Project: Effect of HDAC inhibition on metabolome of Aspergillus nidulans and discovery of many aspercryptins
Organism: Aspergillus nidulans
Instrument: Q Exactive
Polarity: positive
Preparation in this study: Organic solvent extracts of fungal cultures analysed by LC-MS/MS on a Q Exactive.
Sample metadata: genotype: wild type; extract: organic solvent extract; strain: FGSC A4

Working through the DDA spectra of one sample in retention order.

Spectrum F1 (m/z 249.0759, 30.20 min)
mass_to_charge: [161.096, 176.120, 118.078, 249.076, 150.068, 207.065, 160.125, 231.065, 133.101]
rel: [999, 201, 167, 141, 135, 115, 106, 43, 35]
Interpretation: Ion C13H13O5+, likely [M+H]+ of C13H12O5; structure open.
Fragment ions: 249.076 C13H13O5+ (precursor); 231.065 C13H11O4+ loss of H2O; 207.065 C11H11O4+ loss of C2H2O; 161.096 C11H13O+ loss of C2O4; 150.068 C9H10O2+•; 118.078 C9H10+•

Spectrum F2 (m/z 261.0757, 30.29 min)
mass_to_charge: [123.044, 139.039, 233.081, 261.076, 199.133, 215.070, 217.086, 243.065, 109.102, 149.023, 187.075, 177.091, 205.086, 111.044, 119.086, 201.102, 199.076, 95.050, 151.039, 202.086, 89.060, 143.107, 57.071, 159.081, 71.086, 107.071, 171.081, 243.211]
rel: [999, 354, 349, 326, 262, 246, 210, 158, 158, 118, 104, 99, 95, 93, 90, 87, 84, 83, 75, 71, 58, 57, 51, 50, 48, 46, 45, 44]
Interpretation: The ion is C14H13O5+.
Fragment ions: 261.076 C14H13O5+ (precursor); 243.065 C14H11O4+ loss of H2O; 233.081 C13H13O4+ loss of CO; 217.086 C13H13O3+ loss of CO2; 215.070 C13H11O3+ loss of CH2O2; 205.086 C12H13O3+ loss of C2O2; 199.076 C13H11O2+ loss of CH2O3; 187.075 C12H11O2+ loss of C2H2O3; 177.091 C11H13O2+ loss of C3O3; 171.081 C12H11O+ loss of C2H2O4; 159.081 C11H11O+ loss of C3H2O4; 151.039 C8H7O3+ loss of C6H6O2; 149.023 C8H5O3+ loss of C6H8O2; 139.039 C7H7O3+ loss of C7H6O2; 123.044 C7H7O2+ loss of C7H6O3; 111.044 C6H7O2+ loss of C8H6O3; 95.050 C6H7O+ loss of C8H6O4

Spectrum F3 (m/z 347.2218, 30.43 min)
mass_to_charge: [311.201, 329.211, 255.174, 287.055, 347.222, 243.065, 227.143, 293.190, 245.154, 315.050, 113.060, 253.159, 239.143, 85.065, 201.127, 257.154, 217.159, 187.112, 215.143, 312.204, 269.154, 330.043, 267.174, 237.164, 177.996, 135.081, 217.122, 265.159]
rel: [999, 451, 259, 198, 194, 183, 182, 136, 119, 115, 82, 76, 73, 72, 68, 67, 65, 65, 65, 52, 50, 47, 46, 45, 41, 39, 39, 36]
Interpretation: Ion C21H31O4+, likely [M+H]+ of C21H30O4; structure open.
Structure candidates for C21H30O4 [M+H]+, most likely first: 13,14-dehydro-15-cyclohexyl Carbaprostacyclin, O=C(O)CCCC=C1CC2CC(O)C(C#CC3(O)CCCCC3)C2C1 6%; Corticosterone, CC12CCC(=O)C=C1CCC1C2C(O)CC2(C)C(C(=O)CO)CCC12 4%; CC#CCCC(O)C=CC1C(O)CC2CC(=CCCCC(=O)O)CC21 4%; 6beta,11alpha-Dihydroxyprogesterone, CC(=O)C1CCC2C3CC(O)C4=CC(=O)CCC4(C)C3C(O)CC12C 3%; something else 83%
Fragment ions: 347.222 C21H31O4+ (precursor); 329.211 C21H29O3+ loss of H2O; 311.201 C21H27O2+ loss of 2 H2O; 293.190 C21H25O+ loss of 3 H2O; 269.154 C18H21O2+ loss of C3H10O2; 267.174 C19H23O+ loss of C2H8O3; 257.154 C17H21O2+ loss of C4H10O2; 255.174 C18H23O+ loss of C3H8O3; 253.159 C18H21O+ loss of C3H10O3; 245.154 C16H21O2+ loss of C5H10O2; 237.164 C18H21+ loss of C3H10O4; 227.143 C16H19O+ loss of C5H12O3; 217.159 C15H21O+ loss of C6H10O3; 215.143 C15H19O+ loss of C6H12O3; 201.127 C14H17O+ loss of C7H14O3; 187.112 C13H15O+ loss of C8H16O3; 113.060 C6H9O2+; 85.065 C5H9O+

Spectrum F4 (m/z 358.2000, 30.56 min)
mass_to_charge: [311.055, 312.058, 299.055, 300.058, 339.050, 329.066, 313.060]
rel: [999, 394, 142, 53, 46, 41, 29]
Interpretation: No confident match or formula.

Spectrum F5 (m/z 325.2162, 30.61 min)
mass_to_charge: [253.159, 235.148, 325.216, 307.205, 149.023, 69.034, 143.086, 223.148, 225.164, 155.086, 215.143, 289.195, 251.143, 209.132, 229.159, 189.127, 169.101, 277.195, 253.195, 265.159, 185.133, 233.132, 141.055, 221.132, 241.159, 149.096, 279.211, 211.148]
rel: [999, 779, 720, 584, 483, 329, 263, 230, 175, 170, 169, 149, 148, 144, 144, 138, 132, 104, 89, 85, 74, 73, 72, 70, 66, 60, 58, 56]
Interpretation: The ion is C22H29O2+.
Fragment ions: 325.216 C22H29O2+ (precursor); 307.205 C22H27O+ loss of H2O; 289.195 C22H25+ loss of 2 H2O; 279.211 C21H27+ loss of CH2O2; 277.195 C21H25+ loss of CH4O2; 265.159 C19H21O+ loss of C3H8O; 253.159 C18H21O+ loss of C4H8O; 251.143 C18H19O+ loss of C4H10O; 241.159 C17H21O+ loss of C5H8O; 235.148 C18H19+ loss of C4H10O2; 229.159 C16H21O+ loss of C6H8O; 225.164 C17H21+ loss of C5H8O2; 223.148 C17H19+ loss of C5H10O2; 221.132 C17H17+ loss of C5H12O2; 215.143 C15H19O+ loss of C7H10O; 211.148 C16H19+ loss of C6H10O2; 209.132 C16H17+ loss of C6H12O2; 189.127 C13H17O+ loss of C9H12O; 185.133 C14H17+ loss of C8H12O2; 169.101 C13H13+ loss of C9H16O2; 155.086 C12H11+ loss of C10H18O2; 149.096 C10H13O+ loss of C12H16O; 143.086 C11H11+ loss of C11H18O2; 69.034 C4H5O+

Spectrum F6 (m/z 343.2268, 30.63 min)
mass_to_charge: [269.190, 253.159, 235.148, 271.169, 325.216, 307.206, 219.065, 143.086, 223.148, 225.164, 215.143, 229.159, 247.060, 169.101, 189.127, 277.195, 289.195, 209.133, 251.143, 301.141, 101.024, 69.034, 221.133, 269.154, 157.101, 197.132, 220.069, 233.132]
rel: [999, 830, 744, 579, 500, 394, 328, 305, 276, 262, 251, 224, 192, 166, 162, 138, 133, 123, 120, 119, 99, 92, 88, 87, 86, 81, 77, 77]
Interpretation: The ion is C22H31O3+.
Fragment ions: 325.216 C22H29O2+ loss of H2O; 307.206 C22H27O+ loss of 2 H2O; 289.195 C22H25+ loss of 3 H2O; 277.195 C21H25+ loss of CH6O3; 271.169 C18H23O2+ loss of C4H8O; 269.190 C19H25O+ loss of C3H6O2; 269.154 C18H21O2+ loss of C4H10O; 253.159 C18H21O+ loss of C4H10O2; 229.159 C16H21O+ loss of C6H10O2; 225.164 C17H21+ loss of C5H10O3; 223.148 C17H19+ loss of C5H12O3; 215.143 C15H19O+ loss of C7H12O2; 209.133 C16H17+ loss of C6H14O3; 197.132 C15H17+ loss of C7H14O3; 189.127 C13H17O+ loss of C9H14O2; 169.101 C13H13+ loss of C9H18O3; 157.101 C12H13+ loss of C10H18O3; 143.086 C11H11+; 101.024 C4H5O3+; 69.034 C4H5O+

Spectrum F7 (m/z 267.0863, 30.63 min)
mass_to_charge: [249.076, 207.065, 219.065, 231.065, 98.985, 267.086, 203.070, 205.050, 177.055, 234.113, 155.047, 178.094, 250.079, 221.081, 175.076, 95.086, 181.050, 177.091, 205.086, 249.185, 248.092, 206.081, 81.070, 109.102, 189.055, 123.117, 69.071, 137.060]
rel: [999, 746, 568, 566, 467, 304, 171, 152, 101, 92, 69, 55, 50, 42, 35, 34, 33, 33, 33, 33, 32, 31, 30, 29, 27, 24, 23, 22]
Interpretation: The ion is C13H15O6+.
Fragment ions: 267.086 C13H15O6+ (precursor); 249.076 C13H13O5+ loss of H2O; 231.065 C13H11O4+ loss of 2 H2O; 221.081 C12H13O4+ loss of CH2O2; 219.065 C12H11O4+ loss of CH4O2; 207.065 C11H11O4+ loss of C2H4O2; 205.050 C11H9O4+ loss of C2H6O2; 203.070 C12H11O3+ loss of CH2O2 + H2O; 177.055 C10H9O3+ loss of C3H6O3

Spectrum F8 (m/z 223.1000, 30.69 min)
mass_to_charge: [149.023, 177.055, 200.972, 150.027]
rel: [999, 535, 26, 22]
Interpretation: Not annotated.

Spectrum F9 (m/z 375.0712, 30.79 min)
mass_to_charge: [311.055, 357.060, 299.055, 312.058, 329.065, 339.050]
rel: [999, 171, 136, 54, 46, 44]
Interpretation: The ion is C18H15O9+.
Fragment ions: 357.060 C18H13O8+ loss of H2O; 339.050 C18H11O7+ loss of 2 H2O; 329.065 C17H13O7+ loss of CH2O2; 311.055 C17H11O6+ loss of CH2O2 + H2O; 299.055 C16H11O6+ loss of C2H4O3

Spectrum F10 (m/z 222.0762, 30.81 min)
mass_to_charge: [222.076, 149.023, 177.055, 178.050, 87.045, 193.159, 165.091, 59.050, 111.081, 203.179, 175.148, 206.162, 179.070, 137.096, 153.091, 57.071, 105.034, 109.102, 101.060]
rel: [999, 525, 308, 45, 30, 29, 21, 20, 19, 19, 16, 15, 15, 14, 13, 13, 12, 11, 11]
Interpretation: Tentative composition C11H12NO4+.
Fragment ions: 222.076 C11H12NO4+ (precursor); 178.050 C9H8NO3+ loss of C2H4O; 177.055 C10H9O3+ loss of CH3NO; 149.023 C8H5O3+ loss of C3H7NO; 87.045 C4H7O2+ loss of C7H5NO2

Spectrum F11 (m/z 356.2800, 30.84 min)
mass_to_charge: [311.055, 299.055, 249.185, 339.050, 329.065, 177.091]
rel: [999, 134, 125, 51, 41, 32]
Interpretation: Unknown.

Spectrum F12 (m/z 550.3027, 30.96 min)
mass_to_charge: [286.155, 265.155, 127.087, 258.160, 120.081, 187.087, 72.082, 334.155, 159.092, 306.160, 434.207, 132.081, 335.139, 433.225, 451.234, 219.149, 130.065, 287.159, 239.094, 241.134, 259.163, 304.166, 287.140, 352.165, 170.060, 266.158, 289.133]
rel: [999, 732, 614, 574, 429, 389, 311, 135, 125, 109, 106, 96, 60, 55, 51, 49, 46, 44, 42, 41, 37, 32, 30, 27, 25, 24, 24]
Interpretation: Ion C30H40N5O5+, likely [M+H]+ of C30H39N5O5; structure open. Likely class: Polypeptides.
Structure candidates for C30H39N5O5 [M+H]+, most likely first: CC(C)C(N)C(=O)NC(Cc1c[nH]c2ccccc12)C(=O)NC(Cc1ccccc1)C(=O)NC(C(=O)O)C(C)C (in silico) 16%; something else 84%
Fragment ions: 451.234 C25H31N4O4+ loss of C5H9NO; 434.207 C25H28N3O4+ loss of C5H12N2O; 433.225 C25H29N4O3+ loss of C5H11NO2; 334.155 C20H20N3O2+; 306.160 C16H22N2O4+•; 286.155 C16H20N3O2+; 265.155 C14H21N2O3+; 258.160 C15H20N3O+; 241.134 C15H17N2O+; 187.087 C11H11N2O+; 159.092 C10H11N2+; 132.081 C9H10N+; 130.065 C9H8N+; 127.087 C6H11N2O+; 120.081 C8H10N+; 72.082 C4H10N+

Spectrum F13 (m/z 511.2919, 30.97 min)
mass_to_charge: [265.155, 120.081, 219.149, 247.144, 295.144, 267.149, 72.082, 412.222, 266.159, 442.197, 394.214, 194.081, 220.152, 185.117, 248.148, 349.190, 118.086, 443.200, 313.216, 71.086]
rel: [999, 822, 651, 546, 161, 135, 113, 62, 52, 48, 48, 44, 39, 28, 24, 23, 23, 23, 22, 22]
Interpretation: Ion C28H39N4O5+, likely [M+H]+ of C28H38N4O5; structure open. Likely class: Polypeptides.
Structure candidates for C28H38N4O5 [M+H]+, most likely first: CC(C)C(N)C(=O)NC(Cc1ccccc1)C(=O)NC(Cc1ccccc1)C(=O)NC(C(=O)O)C(C)C (in silico) 20%; Bilaid A, CC(C)C(NC(=O)C(N)Cc1ccccc1)C(=O)NC(C(=O)NC(Cc1ccccc1)C(=O)O)C(C)C 5%; something else 75%
Fragment ions: 394.214 C23H28N3O3+ loss of C5H11NO2; 295.144 C18H19N2O2+; 267.149 C17H19N2O+; 265.155 C14H21N2O3+; 247.144 C14H19N2O2+; 219.149 C13H19N2O+; 194.081 C10H12NO3+; 120.081 C8H10N+; 72.082 C4H10N+

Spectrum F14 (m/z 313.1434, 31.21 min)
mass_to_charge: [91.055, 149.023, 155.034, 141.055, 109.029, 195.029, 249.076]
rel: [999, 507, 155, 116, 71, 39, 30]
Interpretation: The ion is C19H21O4+. Likely class: Benzene and substituted derivatives.
Fragment ions: 155.034 C7H7O4+ loss of C12H14; 149.023 C8H5O3+ loss of C11H16O; 141.055 C7H9O3+ loss of C12H12O; 109.029 C6H5O2+; 91.055 C7H7+

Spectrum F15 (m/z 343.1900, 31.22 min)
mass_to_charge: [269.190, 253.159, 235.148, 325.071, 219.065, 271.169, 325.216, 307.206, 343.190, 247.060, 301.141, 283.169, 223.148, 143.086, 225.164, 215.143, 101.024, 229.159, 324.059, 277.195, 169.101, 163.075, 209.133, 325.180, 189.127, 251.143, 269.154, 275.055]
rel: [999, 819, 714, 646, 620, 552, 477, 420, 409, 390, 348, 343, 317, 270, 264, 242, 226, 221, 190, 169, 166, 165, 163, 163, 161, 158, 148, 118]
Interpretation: Tentative composition C21H27O4+.
Fragment ions: 343.190 C21H27O4+ (precursor); 325.180 C21H25O3+ loss of H2O; 283.169 C19H23O2+ loss of C2H4O2; 271.169 C18H23O2+ loss of C3H4O2; 269.190 C19H25O+ loss of C2H2O3; 269.154 C18H21O2+ loss of C3H6O2; 253.159 C18H21O+ loss of C3H6O3; 251.143 C18H19O+ loss of C3H8O3; 235.148 C18H19+ loss of C3H8O4; 229.159 C16H21O+ loss of C5H6O3; 225.164 C17H21+ loss of C4H6O4; 223.148 C17H19+ loss of C4H8O4; 219.065 C12H11O4+ loss of C9H16; 215.143 C15H19O+ loss of C6H8O3; 209.133 C16H17+ loss of C5H10O4; 189.127 C13H17O+ loss of C8H10O3; 169.101 C13H13+ loss of C8H14O4; 163.075 C10H11O2+ loss of C11H16O2; 143.086 C11H11+; 101.024 C4H5O3+

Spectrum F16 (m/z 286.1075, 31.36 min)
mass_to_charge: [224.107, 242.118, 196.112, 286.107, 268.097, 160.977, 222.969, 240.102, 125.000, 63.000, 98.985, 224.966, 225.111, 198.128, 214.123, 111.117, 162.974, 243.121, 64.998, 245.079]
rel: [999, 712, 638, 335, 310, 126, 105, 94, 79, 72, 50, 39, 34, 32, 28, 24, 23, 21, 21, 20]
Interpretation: Ion C16H16NO4+, likely [M+H]+ of C16H15NO4; structure open.
Fragment ions: 286.107 C16H16NO4+ (precursor); 268.097 C16H14NO3+ loss of H2O; 242.118 C15H16NO2+ loss of CO2; 240.102 C15H14NO2+ loss of CH2O2; 224.107 C15H14NO+ loss of CH2O3; 196.112 C14H14N+ loss of C2H2O4

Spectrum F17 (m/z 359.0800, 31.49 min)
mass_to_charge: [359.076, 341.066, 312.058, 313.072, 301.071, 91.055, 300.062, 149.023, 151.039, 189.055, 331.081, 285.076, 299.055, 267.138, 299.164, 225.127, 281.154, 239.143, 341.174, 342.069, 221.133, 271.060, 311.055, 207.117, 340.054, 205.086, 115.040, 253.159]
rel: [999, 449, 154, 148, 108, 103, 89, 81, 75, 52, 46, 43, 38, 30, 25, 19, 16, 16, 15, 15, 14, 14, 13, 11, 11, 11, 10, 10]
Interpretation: No annotation.

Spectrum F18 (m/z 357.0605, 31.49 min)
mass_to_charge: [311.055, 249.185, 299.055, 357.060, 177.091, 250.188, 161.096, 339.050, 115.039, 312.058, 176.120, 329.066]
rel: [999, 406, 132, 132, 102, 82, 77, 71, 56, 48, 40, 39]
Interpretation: Ion C18H13O8+, likely [M+H]+ of C18H12O8; structure open.
Fragment ions: 357.060 C18H13O8+ (precursor); 339.050 C18H11O7+ loss of H2O; 311.055 C17H11O6+ loss of CH2O2; 299.055 C16H11O6+ loss of C2H2O2

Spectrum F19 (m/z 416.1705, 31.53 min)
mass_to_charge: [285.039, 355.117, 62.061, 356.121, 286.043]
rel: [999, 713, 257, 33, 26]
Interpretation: Ion C22H26NO7+, likely [M+H]+ of C22H25NO7; structure open. Likely class: Anthracenes.
Structure candidates for C22H25NO7 [M+H]+, most likely first: CCCCCC(NCCO)c1c(O)cc2c(c1O)C(=O)c1c(O)cc(O)cc1C2=O (in silico) 14%; something else 86%
Fragment ions: 355.117 C20H19O6+ loss of C2H7NO; 285.039 C15H9O6+ loss of C7H17NO; 62.061 C2H8NO+

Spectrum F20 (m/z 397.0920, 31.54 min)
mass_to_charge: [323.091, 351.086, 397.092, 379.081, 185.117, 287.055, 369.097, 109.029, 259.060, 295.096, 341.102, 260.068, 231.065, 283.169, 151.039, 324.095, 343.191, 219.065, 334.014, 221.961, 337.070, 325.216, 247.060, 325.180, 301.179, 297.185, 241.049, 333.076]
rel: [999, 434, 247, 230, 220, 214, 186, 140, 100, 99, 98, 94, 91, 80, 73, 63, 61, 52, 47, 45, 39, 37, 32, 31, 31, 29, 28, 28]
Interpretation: Ion C21H17O8+, likely [M+H]+ of C21H16O8; structure open.
Structure candidates for C21H16O8 [M+H]+, most likely first: CC1=CC(=O)C2(O)C(=O)C3=C(O)C(=O)C4=C(Oc5cc(C)cc(O)c5O4)C3(C)C12 26%; CC1=CC(=O)C2(O)C(=O)C3=C(O)C(=O)C4=C(Oc5c(O)cc(C)cc5O4)C3(C)C12 17%; something else 57%
Fragment ions: 397.092 C21H17O8+ (precursor); 379.081 C21H15O7+ loss of H2O; 369.097 C20H17O7+ loss of CO; 351.086 C20H15O6+ loss of CH2O2; 341.102 C19H17O6+ loss of C2O2; 323.091 C19H15O5+ loss of C2H2O3; 295.096 C18H15O4+ loss of C3H2O4; 287.055 C15H11O6+ loss of C6H6O2; 259.060 C14H11O5+ loss of C7H6O3; 231.065 C13H11O4+ loss of C8H6O4; 219.065 C12H11O4+ loss of C9H6O4; 151.039 C8H7O3+; 109.029 C6H5O2+

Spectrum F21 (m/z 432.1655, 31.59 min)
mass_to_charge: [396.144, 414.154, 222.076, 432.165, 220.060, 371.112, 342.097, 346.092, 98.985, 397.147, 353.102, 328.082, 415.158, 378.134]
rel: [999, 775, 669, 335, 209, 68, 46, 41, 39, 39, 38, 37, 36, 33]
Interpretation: Ion C22H26NO8+, likely [M+H]+ of C22H25NO8; structure open.
Fragment ions: 432.165 C22H26NO8+ (precursor); 414.154 C22H24NO7+ loss of H2O; 396.144 C22H22NO6+ loss of 2 H2O; 371.112 C20H19O7+ loss of C2H7NO; 346.092 C17H16NO7+ loss of C5H10O; 342.097 C18H16NO6+ loss of C4H10O2; 222.076 C11H12NO4+; 220.060 C11H10NO4+

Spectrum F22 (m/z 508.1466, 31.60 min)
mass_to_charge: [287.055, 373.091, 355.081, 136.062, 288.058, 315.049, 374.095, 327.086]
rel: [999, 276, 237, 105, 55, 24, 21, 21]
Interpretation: Unassigned.
